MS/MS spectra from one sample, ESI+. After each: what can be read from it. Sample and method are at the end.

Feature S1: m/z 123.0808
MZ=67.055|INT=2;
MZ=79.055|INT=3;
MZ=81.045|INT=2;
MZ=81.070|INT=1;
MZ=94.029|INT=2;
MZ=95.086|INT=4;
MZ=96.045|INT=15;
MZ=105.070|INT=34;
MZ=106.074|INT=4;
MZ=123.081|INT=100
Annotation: Ion C8H11O+, likely [M+H]+ of C8H10O; structure open. RT 0.8 min.
Peak assignments: 67.055 C5H7+ loss of C3H4O; 79.055 C6H7+ loss of C2H4O; 95.086 C7H11+ loss of CO; 105.070 C8H9+ loss of H2O

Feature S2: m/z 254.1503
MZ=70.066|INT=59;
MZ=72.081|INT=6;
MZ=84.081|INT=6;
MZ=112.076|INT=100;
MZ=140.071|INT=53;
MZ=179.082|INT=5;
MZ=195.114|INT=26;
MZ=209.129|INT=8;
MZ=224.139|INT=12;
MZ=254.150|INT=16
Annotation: Ion C12H20N3O3+, likely [M+H]+ of C12H19N3O3; structure open. Class: Carboxylic acids and derivatives. RT 0.8 min.
Candidates for C12H19N3O3 [M+H]+, with the chance of each: CC(=O)N1CCCC1C(=O)N1CCCC1C(N)=O, p=0.49; CC=C(NC(=O)C1CCCN1C(C)=O)C(=O)NC, p=0.03; other, p=0.48
Peak assignments: 70.066 C4H8N+ loss of C8H12N2O3; 72.081 C4H10N+ loss of C8H10N2O3; 84.081 C5H10N+ loss of C7H10N2O3; 112.076 C6H10NO+ loss of C6H10N2O2; 140.071 C7H10NO2+ loss of C5H10N2O; 179.082 C9H11N2O2+ loss of C3H9NO; 195.114 C10H15N2O2+ loss of C2H5NO; 209.129 C11H17N2O2+ loss of CH3NO; 224.139 C11H18N3O2+ loss of CH2O; 254.150 C12H20N3O3+ (precursor)

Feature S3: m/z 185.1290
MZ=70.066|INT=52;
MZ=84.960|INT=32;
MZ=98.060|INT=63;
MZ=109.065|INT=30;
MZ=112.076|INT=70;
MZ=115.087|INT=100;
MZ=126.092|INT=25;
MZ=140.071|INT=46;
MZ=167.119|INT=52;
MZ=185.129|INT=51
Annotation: Ion formula C9H17N2O2+; adduct and structure open. RT 0.8 min.
Peak assignments: 70.066 C4H8N+ loss of C5H9NO2; 98.060 C5H8NO+ loss of C4H9NO; 109.065 C7H9O+ loss of C2H8N2O; 112.076 C6H10NO+ loss of C3H7NO; 115.087 C5H11N2O+ loss of C4H6O; 126.092 C7H12NO+ loss of C2H5NO; 140.071 C7H10NO2+ loss of C2H7N; 167.119 C9H15N2O+ loss of H2O; 185.129 C9H17N2O2+ (precursor)

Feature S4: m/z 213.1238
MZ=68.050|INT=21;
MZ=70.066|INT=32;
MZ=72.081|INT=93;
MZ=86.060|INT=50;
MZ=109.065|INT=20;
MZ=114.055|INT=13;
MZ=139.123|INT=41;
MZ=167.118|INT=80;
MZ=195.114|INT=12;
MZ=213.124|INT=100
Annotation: Ion C10H17N2O3+, likely [M+H]+ of C10H16N2O3; structure open. Class: Carboxylic acids and derivatives. RT 0.8 min.
Peak assignments: 68.050 C4H6N+ loss of C6H11NO3; 70.066 C4H8N+ loss of C6H9NO3; 72.081 C4H10N+ loss of C6H7NO3; 86.060 C4H8NO+ loss of C6H9NO2; 109.065 C7H9O+ loss of C3H8N2O2; 114.055 C5H8NO2+ loss of C5H9NO; 139.123 C8H15N2+ loss of C2H2O3; 167.118 C9H15N2O+ loss of CH2O2; 195.114 C10H15N2O2+ loss of H2O; 213.124 C10H17N2O3+ (precursor)

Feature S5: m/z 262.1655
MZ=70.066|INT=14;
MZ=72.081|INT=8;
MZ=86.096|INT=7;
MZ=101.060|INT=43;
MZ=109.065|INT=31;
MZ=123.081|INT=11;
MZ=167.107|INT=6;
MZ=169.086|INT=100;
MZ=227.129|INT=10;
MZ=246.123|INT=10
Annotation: Ion formula C12H24NO5+; adduct and structure open. RT 0.8 min.
Peak assignments: 101.060 C5H9O2+ loss of C7H15NO3; 109.065 C7H9O+ loss of C5H15NO4; 167.107 C10H15O2+ loss of C2H9NO3; 169.086 C9H13O3+ loss of C3H11NO2; 227.129 C12H19O4+ loss of H2O + NH3

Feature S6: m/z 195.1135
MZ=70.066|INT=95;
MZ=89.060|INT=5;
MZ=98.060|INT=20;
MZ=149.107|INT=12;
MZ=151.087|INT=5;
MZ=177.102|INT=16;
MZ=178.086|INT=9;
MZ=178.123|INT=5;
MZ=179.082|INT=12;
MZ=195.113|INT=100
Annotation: Ion formula C10H15N2O2+; adduct and structure open. RT 0.8 min.
Peak assignments: 70.066 C4H8N+ loss of C6H7NO2; 98.060 C5H8NO+ loss of C5H7NO; 149.107 C9H13N2+ loss of CH2O2; 151.087 C8H11N2O+ loss of C2H4O; 177.102 C10H13N2O+ loss of H2O; 178.086 C10H12NO2+ loss of NH3; 179.082 C9H11N2O2+ loss of CH4; 195.113 C10H15N2O2+ (precursor)

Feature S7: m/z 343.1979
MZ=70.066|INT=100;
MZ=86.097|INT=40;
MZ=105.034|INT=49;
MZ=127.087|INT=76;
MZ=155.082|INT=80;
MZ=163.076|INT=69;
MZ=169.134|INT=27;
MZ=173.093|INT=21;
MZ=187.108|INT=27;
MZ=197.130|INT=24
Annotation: Ion C15H27N4O5+, likely [M+H]+ of C15H26N4O5; structure open. Class: Polypeptides. RT 0.8 min.
Peak assignments: 70.066 C4H8N+; 86.097 C5H12N+; 105.034 C7H5O+; 127.087 C6H11N2O+; 155.082 C7H11N2O2+ loss of C8H16N2O3; 163.076 C10H11O2+ loss of C5H16N4O3; 169.134 C9H17N2O+ loss of C6H10N2O4; 173.093 C7H13N2O3+ loss of C8H14N2O2; 187.108 C8H15N2O3+ loss of C7H12N2O2; 197.130 C10H17N2O2+ loss of C5H10N2O3

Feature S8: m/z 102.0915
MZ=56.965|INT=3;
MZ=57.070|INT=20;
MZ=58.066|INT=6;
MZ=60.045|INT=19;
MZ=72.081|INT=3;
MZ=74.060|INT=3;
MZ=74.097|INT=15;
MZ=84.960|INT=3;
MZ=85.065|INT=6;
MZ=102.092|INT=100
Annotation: Ion formula C5H12NO+; adduct and structure open. RT 0.8 min.
Peak assignments: 57.070 C4H9+ loss of CH3NO; 58.066 C3H8N+ loss of C2H4O; 60.045 C2H6NO+ loss of C3H6; 72.081 C4H10N+ loss of CH2O; 74.060 C3H8NO+ loss of C2H4; 74.097 C4H12N+ loss of CO; 85.065 C5H9O+ loss of NH3; 102.092 C5H12NO+ (precursor)

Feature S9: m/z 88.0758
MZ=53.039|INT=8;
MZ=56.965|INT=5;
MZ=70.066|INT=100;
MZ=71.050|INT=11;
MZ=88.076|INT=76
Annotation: Ion C4H10NO+, likely [M+H]+ of C4H9NO; structure open. RT 0.9 min.
Candidates for C4H9NO [M+H]+, with the chance of each: 3-iminobutan-2-ol, CC(=N)C(C)O, p=0.12; 4-iminobutan-2-ol, CC(O)CC=N, p=0.08; 4-iminobutan-1-ol, N=CCCCO, p=0.05; other, p=0.75
Peak assignments: 53.039 C4H5+ loss of H2O + NH3; 70.066 C4H8N+ loss of H2O; 71.050 C4H7O+ loss of NH3; 88.076 C4H10NO+ (precursor)

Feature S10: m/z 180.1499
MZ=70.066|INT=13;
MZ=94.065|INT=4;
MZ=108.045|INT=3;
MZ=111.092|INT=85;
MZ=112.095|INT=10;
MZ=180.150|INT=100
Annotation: Ion formula C10H18N3+; adduct and structure open. RT 0.9 min.
Peak assignments: 70.066 C4H8N+ loss of C6H10N2; 94.065 C6H8N+ loss of C4H10N2; 111.092 C6H11N2+ loss of C4H7N; 180.150 C10H18N3+ (precursor)

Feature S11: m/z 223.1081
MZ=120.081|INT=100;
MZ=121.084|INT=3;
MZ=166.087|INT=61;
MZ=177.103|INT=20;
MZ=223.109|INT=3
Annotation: Putatively Glycyl-L-phenylalanine (C11H14N2O3, [M+H]+): NCC(=O)NC(Cc1ccccc1)C(=O)O. Class: Organic acids and derivatives > Carboxylic acids and derivatives. RT 0.9 min.
Peak assignments: 120.081 C8H10N+ phenylalanine immonium; 166.087 C9H12NO2+ loss of C2H3NO; 177.103 C10H13N2O+ loss of CH2O2; 223.109 C11H15N2O3+ (precursor)

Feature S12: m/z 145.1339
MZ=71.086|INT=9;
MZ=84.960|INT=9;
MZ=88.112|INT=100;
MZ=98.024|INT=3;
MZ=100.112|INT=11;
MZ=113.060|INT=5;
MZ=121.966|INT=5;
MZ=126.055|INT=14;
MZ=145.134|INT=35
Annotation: Ion C7H17N2O+, likely [M+H]+ of C7H16N2O; structure open. Class: Carboxylic acids and derivatives. RT 0.9 min.
Peak assignments: 71.086 C5H11+ loss of C2H6N2O; 88.112 C5H14N+ loss of C2H3NO; 100.112 C6H14N+ loss of CH3NO; 145.134 C7H17N2O+ (precursor)

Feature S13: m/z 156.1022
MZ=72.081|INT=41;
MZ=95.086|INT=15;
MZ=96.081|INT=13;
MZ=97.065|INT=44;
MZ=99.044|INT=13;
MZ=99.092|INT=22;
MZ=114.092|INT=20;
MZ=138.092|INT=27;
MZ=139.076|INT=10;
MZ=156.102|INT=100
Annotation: Ion C8H14NO2+, likely [M+H]+ of C8H13NO2; structure open. RT 1.1 min.
Peak assignments: 72.081 C4H10N+ loss of C4H4O2; 95.086 C7H11+ loss of CH3NO2; 96.081 C6H10N+ loss of C2H4O2; 97.065 C6H9O+ loss of C2H5NO; 99.044 C5H7O2+ loss of C3H7N; 114.092 C6H12NO+ loss of C2H2O; 138.092 C8H12NO+ loss of H2O; 139.076 C8H11O2+ loss of NH3; 156.102 C8H14NO2+ (precursor)

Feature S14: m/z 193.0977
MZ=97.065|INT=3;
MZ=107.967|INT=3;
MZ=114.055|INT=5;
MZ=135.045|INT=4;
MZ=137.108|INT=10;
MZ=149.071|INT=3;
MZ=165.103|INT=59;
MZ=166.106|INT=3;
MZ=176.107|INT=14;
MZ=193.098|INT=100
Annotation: Tentative composition C10H13N2O2+. RT 1.1 min.
Candidates, with the chance of each: O=C1C2CCCN2C(=O)C2=CCCN12 as [M+H]+ (in silico), p=0.13; Pelopurin A, O=C1C2CCCN2C(=O)C2(O)CCCN12 as [M+H-H2O]+, p=0.04; other, p=0.83
Peak assignments: 97.065 C6H9O+ loss of C4H4N2O; 114.055 C5H8NO2+ loss of C5H5N; 135.045 C8H7O2+ loss of C2H6N2; 137.108 C8H13N2+ loss of C2O2; 149.071 C8H9N2O+ loss of C2H4O; 165.103 C9H13N2O+ loss of CO; 193.098 C10H13N2O2+ (precursor)

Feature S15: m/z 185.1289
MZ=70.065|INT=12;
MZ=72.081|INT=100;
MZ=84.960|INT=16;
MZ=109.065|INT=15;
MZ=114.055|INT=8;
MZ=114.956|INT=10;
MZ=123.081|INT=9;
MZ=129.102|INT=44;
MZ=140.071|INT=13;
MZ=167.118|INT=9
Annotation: Ion formula C9H17N2O2+; adduct and structure open. RT 1.1 min.
Peak assignments: 70.065 C4H8N+ loss of C5H9NO2; 72.081 C4H10N+ loss of C5H7NO2; 109.065 C7H9O+ loss of C2H8N2O; 114.055 C5H8NO2+ loss of C4H9N; 129.102 C6H13N2O+ loss of C3H4O; 140.071 C7H10NO2+ loss of C2H7N; 167.118 C9H15N2O+ loss of H2O

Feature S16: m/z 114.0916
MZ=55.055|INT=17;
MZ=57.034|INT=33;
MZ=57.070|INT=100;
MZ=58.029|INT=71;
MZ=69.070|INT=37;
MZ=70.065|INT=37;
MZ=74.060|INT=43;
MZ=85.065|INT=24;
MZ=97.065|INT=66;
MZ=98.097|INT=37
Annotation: Ion formula C6H12NO+; adduct and structure open. RT 1.2 min.
Peak assignments: 55.055 C4H7+ loss of C2H5NO; 57.034 C3H5O+ loss of C3H7N; 57.070 C4H9+ loss of C2H3NO; 58.029 C2H4NO+ loss of C4H8; 69.070 C5H9+ loss of CH3NO; 70.065 C4H8N+ loss of C2H4O; 74.060 C3H8NO+ loss of C3H4; 85.065 C5H9O+ loss of CH3N; 97.065 C6H9O+ loss of NH3

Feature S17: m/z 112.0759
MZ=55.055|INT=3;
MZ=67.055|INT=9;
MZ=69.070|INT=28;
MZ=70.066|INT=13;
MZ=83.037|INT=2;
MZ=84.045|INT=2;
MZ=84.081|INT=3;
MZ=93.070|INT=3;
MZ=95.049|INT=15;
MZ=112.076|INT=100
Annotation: Ion formula C6H10NO+; adduct and structure open. RT 1.2 min.
Peak assignments: 55.055 C4H7+ loss of C2H3NO; 67.055 C5H7+ loss of CH3NO; 69.070 C5H9+ loss of HNCO; 70.066 C4H8N+ loss of C2H2O; 84.045 C4H6NO+ loss of C2H4; 84.081 C5H10N+ loss of CO; 95.049 C6H7O+ loss of NH3; 112.076 C6H10NO+ (precursor)

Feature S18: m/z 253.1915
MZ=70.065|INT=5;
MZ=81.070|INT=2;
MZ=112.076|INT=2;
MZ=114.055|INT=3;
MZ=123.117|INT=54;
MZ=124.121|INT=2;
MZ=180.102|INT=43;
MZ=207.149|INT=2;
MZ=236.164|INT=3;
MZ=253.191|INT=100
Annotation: Ion C14H25N2O2+, likely [M+H]+ of C14H24N2O2; structure open. RT 1.2 min.
Candidates for C14H24N2O2 [M+H]+, with the chance of each: 1-(2,2,6,6-tetramethylpiperidin-4-yl)piperidine-2,6-dione, CC1(C)CC(N2C(=O)CCCC2=O)CC(C)(C)N1, p=0.13; CC1CC(=O)N(C2CC(C)(C)NC(C)(C)C2)C1=O, p=0.12; other, p=0.75
Peak assignments: 70.065 C4H8N+ loss of C10H17NO2; 114.055 C5H8NO2+ loss of C9H17N; 123.117 C9H15+ loss of C5H10N2O2; 180.102 C10H14NO2+ loss of C4H11N; 236.164 C14H22NO2+ loss of NH3; 253.191 C14H25N2O2+ (precursor)

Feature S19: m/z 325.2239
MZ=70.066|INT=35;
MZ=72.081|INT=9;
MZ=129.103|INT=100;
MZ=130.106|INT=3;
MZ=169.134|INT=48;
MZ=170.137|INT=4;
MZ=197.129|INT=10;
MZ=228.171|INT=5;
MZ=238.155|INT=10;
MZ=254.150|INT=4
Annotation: Ion C16H29N4O3+, likely [M+H]+ of C16H28N4O3; structure open. Class: Carboxylic acids and derivatives. RT 1.3 min.
Candidates for C16H28N4O3 [M+H]+, with the chance of each: CC(C)C(NC(=O)C1CCCN1)C(=O)NCC(=O)N1CCCC1 (in silico), p=0.15; other, p=0.85
Peak assignments: 70.066 C4H8N+; 72.081 C4H10N+; 129.103 C6H13N2O+ loss of C10H16N2O2; 169.134 C9H17N2O+ loss of C7H12N2O2; 197.129 C10H17N2O2+ loss of C6H12N2O; 228.171 C11H22N3O2+ loss of C5H7NO; 238.155 C12H20N3O2+ loss of C4H9NO; 254.150 C12H20N3O3+ loss of C4H9N

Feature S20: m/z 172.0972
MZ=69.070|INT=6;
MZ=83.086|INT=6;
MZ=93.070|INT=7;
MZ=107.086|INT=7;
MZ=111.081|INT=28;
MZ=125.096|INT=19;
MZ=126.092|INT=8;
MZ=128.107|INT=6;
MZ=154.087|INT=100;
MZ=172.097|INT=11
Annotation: Ion C8H14NO3+, likely [M+H]+ of C8H13NO3; structure open. RT 1.3 min.
Peak assignments: 69.070 C5H9+ loss of C3H5NO3; 83.086 C6H11+ loss of C2H3NO3; 93.070 C7H9+ loss of CH5NO3; 111.081 C7H11O+ loss of CH3NO2; 126.092 C7H12NO+ loss of CH2O2; 128.107 C7H14NO+ loss of CO2; 154.087 C8H12NO2+ loss of H2O; 172.097 C8H14NO3+ (precursor)

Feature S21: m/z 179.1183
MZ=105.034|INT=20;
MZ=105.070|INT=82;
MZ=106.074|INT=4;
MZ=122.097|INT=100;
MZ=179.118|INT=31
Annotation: Ion formula C10H15N2O+; adduct and structure open. Class: Carboxylic acids and derivatives. RT 1.3 min.
Peak assignments: 105.034 C7H5O+ loss of C3H10N2; 105.070 C8H9+ loss of C2H6N2O; 122.097 C8H12N+ loss of C2H3NO; 179.118 C10H15N2O+ (precursor)

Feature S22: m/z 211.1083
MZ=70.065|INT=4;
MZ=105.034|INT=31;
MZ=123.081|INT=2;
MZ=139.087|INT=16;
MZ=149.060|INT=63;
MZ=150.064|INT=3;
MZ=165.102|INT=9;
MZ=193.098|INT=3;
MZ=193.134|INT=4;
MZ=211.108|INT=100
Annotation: Ion C10H15N2O3+, likely [M+H]+ of C10H14N2O3; structure open. RT 1.3 min.
Candidates for C10H14N2O3 [M+H]+, with the chance of each: Cyclic-Pro-hyp, O=C1C2CC(O)CN2C(=O)C2CCCN12, p=0.04; 3-methyl-2-(1H-pyrrole-2-carbonylamino)butanoic acid, CC(C)C(NC(=O)c1ccc[nH]1)C(=O)O, p=0.04; Pelopurin A, O=C1C2CCCN2C(=O)C2(O)CCCN12, p=0.03; other, p=0.89
Peak assignments: 70.065 C4H8N+ loss of C6H7NO3; 105.034 C7H5O+ loss of C3H10N2O2; 139.087 C7H11N2O+ loss of C3H4O2; 149.060 C9H9O2+ loss of CH6N2O; 165.102 C9H13N2O+ loss of CH2O2; 193.098 C10H13N2O2+ loss of H2O; 211.108 C10H15N2O3+ (precursor)

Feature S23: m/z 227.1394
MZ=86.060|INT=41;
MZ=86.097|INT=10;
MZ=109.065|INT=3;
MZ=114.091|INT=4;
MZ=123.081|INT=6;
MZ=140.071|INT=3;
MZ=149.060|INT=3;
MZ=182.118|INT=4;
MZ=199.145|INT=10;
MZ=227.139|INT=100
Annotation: Tentative: cyclo(L-Leu-L-4-Hyp) (C11H18N2O3, [M+H]+), CC(C)CC1NC(=O)C2CC(O)CN2C1=O, or a close isomer. Compound class: Organic acids and derivatives / Carboxylic acids and derivatives. RT 1.3 min.
Peak assignments: 86.060 C4H8NO+ loss of C7H11NO2; 86.097 C5H12N+ loss of C6H7NO3; 114.091 C6H12NO+ loss of C5H7NO2; 182.118 C10H16NO2+ loss of CH3NO; 199.145 C10H19N2O2+ loss of CO; 227.139 C11H19N2O3+ (precursor)

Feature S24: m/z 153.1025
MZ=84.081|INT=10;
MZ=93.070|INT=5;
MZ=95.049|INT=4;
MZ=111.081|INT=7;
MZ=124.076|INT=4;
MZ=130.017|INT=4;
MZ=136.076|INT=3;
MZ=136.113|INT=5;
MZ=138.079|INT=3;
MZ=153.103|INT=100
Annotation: Ion formula C8H13N2O+; adduct and structure open. RT 1.4 min.
Peak assignments: 84.081 C5H10N+ loss of C3H3NO; 93.070 C7H9+ loss of CH4N2O; 95.049 C6H7O+ loss of C2H6N2; 111.081 C7H11O+ loss of CH2N2; 124.076 C7H10NO+ loss of CH3N; 136.076 C8H10NO+ loss of NH3; 138.079 C7H10N2O+•; 153.103 C8H13N2O+ (precursor)

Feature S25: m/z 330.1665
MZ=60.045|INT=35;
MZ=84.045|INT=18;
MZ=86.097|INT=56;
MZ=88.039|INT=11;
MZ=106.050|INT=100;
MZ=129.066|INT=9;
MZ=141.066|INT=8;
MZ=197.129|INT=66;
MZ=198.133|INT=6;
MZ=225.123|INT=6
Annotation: Ion formula C14H24N3O6+; adduct and structure open. Class: Carboxylic acids and derivatives. RT 1.4 min.
Candidates, with the chance of each: Glu-Leu-Ser, CC(C)CC(NC(=O)C(N)CCC(=O)O)C(=O)NC(CO)C(=O)O as [M+H-H2O]+, p=0.12; CC(C)CC(NC(=O)C1CCC(=O)N1)C(=O)NC(CO)C(=O)O as [M+H]+ (in silico), p=0.07; Glu-Ile-Ser, CCC(C)C(NC(=O)C(N)CCC(=O)O)C(=O)NC(CO)C(=O)O as [M+H-H2O]+, p=0.04; other, p=0.77
Peak assignments: 60.045 C2H6NO+; 84.045 C4H6NO+; 86.097 C5H12N+; 88.039 C3H6NO2+; 106.050 C3H8NO3+; 129.066 C5H9N2O2+; 141.066 C6H9N2O2+ loss of C8H15NO4; 197.129 C10H17N2O2+ loss of C4H7NO4; 225.123 C11H17N2O3+ loss of C3H7NO3

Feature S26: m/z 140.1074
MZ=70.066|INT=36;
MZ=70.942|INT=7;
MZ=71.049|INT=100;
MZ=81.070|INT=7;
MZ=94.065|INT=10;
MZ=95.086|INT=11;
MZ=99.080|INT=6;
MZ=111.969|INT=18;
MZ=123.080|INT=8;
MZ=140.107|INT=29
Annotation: Ion formula C8H14NO+; adduct and structure open. RT 1.4 min.
Peak assignments: 70.066 C4H8N+ loss of C4H6O; 71.049 C4H7O+ loss of C4H7N; 81.070 C6H9+ loss of C2H5NO; 94.065 C6H8N+ loss of C2H6O; 95.086 C7H11+ loss of CH3NO; 99.080 C6H11O+ loss of C2H3N; 140.107 C8H14NO+ (precursor)

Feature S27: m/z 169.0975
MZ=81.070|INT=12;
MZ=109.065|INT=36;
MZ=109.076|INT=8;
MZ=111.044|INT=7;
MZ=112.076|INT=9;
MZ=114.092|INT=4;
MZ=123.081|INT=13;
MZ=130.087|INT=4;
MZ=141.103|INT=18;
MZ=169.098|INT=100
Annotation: Ion formula C8H13N2O2+; adduct and structure open. RT 1.5 min.
Peak assignments: 81.070 C6H9+ loss of C2H4N2O2; 109.065 C7H9O+ loss of CH4N2O; 109.076 C6H9N2+ loss of C2H4O2; 111.044 C6H7O2+ loss of C2H6N2; 112.076 C6H10NO+ loss of C2H3NO; 114.092 C6H12NO+ loss of C2HNO; 130.087 C6H12NO2+ loss of C2HN; 141.103 C7H13N2O+ loss of CO; 169.098 C8H13N2O2+ (precursor)

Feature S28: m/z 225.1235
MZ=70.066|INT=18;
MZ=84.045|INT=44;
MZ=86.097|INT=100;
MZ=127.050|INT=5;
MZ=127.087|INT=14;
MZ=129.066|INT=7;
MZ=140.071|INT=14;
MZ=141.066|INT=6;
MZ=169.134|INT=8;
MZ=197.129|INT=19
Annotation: Ion formula C11H17N2O3+; adduct and structure open. RT 1.5 min.
Peak assignments: 70.066 C4H8N+ loss of C7H9NO3; 84.045 C4H6NO+ loss of C7H11NO2; 86.097 C5H12N+ loss of C6H5NO3; 127.050 C5H7N2O2+ loss of C6H10O; 127.087 C6H11N2O+ loss of C5H6O2; 129.066 C5H9N2O2+ loss of C6H8O; 140.071 C7H10NO2+ loss of C4H7NO; 141.066 C6H9N2O2+ loss of C5H8O; 169.134 C9H17N2O+ loss of C2O2; 197.129 C10H17N2O2+ loss of CO

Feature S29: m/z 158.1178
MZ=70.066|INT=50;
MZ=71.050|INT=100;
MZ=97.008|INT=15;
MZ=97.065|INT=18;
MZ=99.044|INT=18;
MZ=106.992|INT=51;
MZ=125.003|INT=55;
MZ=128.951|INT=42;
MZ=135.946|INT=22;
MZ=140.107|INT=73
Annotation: Ion formula C8H16NO2+; adduct and structure open. RT 1.5 min.
Peak assignments: 70.066 C4H8N+ loss of C4H8O2; 71.050 C4H7O+ loss of C4H9NO; 97.065 C6H9O+ loss of C2H7NO; 99.044 C5H7O2+ loss of C3H9N; 140.107 C8H14NO+ loss of H2O

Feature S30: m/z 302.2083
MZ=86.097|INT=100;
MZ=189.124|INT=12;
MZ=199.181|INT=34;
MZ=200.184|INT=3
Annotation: Ion C14H28N3O4+, likely [M+H]+ of C14H27N3O4; structure open. RT 1.8 min.
Peak assignments: 86.097 C5H12N+; 189.124 C8H17N2O3+ loss of C6H11NO; 199.181 C11H23N2O+ loss of C3H5NO3

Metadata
Organism: Homo sapiens
MS platform: Q Exactive
Preparation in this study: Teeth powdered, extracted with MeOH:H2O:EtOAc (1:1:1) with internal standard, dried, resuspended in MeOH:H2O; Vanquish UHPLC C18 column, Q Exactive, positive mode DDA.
Material: tooth crown (enamel and dentin)
Method: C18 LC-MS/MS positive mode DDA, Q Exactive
Treatment: no bleaching (control)
Data set: phase 3 300 human teeth samples
Tags: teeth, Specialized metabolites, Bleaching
